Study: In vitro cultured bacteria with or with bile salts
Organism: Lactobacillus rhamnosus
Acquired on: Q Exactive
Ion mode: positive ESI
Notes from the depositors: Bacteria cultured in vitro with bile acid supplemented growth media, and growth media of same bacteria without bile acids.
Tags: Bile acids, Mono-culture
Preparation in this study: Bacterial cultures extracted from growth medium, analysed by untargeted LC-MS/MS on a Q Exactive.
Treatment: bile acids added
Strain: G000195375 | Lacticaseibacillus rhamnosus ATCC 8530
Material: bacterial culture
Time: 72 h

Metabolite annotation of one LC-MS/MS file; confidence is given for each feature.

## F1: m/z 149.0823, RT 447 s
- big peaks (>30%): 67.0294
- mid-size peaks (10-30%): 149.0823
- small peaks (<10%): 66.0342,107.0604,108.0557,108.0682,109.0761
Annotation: Ion formula C7H9N4+; adduct and structure open.

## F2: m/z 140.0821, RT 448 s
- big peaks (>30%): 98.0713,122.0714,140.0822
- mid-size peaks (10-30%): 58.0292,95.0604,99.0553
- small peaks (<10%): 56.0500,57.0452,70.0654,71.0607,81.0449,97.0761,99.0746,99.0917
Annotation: Ion C6H10N3O+, likely [M+H]+ of C6H9N3O; structure open.

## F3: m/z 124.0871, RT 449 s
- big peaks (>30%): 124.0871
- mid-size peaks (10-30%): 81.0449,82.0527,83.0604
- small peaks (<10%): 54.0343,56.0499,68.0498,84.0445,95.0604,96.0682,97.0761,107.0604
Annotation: Ion formula C6H10N3+; adduct and structure open.

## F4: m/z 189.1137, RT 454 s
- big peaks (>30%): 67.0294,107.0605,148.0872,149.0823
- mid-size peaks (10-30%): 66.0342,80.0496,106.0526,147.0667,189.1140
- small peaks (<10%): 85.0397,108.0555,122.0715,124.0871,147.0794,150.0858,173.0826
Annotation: Ion formula probably C10H13N4+.

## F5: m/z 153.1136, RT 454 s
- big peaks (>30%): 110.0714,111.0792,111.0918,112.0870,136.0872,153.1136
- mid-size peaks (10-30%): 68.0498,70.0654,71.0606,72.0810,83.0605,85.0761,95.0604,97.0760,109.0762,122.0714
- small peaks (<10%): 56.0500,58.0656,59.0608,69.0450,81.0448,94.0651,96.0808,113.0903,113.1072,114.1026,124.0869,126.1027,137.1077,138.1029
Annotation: Ion formula C7H13N4+; adduct and structure open.

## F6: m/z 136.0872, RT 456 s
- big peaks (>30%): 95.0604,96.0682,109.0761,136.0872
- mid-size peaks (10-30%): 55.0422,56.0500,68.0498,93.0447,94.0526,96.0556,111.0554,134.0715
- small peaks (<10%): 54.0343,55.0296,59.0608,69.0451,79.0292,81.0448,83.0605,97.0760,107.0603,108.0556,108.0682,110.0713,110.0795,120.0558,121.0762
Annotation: Ion formula C7H10N3+; adduct and structure open.

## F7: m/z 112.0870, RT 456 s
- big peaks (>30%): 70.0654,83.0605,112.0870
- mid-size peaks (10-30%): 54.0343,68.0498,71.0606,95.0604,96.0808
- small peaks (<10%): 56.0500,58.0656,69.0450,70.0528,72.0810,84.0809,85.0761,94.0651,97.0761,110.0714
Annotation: Ion formula C5H10N3+; adduct and structure open.

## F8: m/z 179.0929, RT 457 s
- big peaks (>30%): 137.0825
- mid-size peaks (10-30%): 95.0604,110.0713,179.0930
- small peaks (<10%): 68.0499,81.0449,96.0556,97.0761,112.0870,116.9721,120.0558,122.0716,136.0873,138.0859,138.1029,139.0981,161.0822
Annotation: Ion formula C8H11N4O+; adduct and structure open.

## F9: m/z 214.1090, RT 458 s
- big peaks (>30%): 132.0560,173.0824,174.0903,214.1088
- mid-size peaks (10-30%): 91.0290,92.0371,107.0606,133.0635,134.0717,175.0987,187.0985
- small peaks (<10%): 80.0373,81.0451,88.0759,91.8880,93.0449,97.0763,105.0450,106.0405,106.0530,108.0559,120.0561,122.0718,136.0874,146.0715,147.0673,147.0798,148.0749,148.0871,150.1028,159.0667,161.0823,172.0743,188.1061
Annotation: Ion formula C11H12N5+; adduct and structure open.

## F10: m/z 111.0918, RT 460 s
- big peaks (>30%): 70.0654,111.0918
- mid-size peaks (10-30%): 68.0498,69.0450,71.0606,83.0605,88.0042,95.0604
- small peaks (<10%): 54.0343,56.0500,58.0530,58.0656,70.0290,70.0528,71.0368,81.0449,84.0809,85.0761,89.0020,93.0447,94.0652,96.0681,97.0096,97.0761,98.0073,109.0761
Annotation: Ion formula C6H11N2+; adduct and structure open.

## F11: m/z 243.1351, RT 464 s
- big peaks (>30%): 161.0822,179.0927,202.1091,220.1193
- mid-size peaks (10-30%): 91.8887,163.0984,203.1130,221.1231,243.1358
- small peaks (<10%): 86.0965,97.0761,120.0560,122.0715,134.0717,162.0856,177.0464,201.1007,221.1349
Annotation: Ion formula C12H15N6+; adduct and structure open. This ion alone may not settle the call.

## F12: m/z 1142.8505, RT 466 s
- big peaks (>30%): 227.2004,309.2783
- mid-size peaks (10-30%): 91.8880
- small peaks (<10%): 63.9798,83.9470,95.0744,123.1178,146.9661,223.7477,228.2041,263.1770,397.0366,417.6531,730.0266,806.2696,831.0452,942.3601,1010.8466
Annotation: Not annotated.
